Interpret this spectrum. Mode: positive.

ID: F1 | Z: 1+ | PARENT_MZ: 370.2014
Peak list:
<p m="352.190" h="1.00"/> <C22H26NO3+ (H2O lost)>
<p m="370.201" h="0.39"/> <precursor>
<p m="156.138" h="0.14"/> <C9H18NO+>
<p m="198.149" h="0.13"/> <C11H20NO2+ (C11H8O2 lost)>
<p m="170.154" h="0.10"/> <C10H20NO+>
<p m="100.112" h="0.07"/> <C6H14N+>
<p m="190.086" h="0.06"/> <C11H12NO2+ (C11H16O2 lost)>
<p m="210.149" h="0.05"/> <C12H20NO2+ (C10H8O2 lost)>
<p m="173.165" h="0.04"/>
<p m="186.921" h="0.04"/>
<p m="298.170" h="0.03"/>
<p m="176.071" h="0.03"/>
<p m="283.200" h="0.03"/>
<p m="68.911" h="0.03"/>
<p m="128.108" h="0.03"/>
<p m="286.921" h="0.03"/>
Call: Ion formula probably C22H28NO4+. Estimated probability 0.80. Retention 4.0 min.

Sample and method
Source given for the study: environmental samples
Mass spectrometer: Q Exactive
Preparation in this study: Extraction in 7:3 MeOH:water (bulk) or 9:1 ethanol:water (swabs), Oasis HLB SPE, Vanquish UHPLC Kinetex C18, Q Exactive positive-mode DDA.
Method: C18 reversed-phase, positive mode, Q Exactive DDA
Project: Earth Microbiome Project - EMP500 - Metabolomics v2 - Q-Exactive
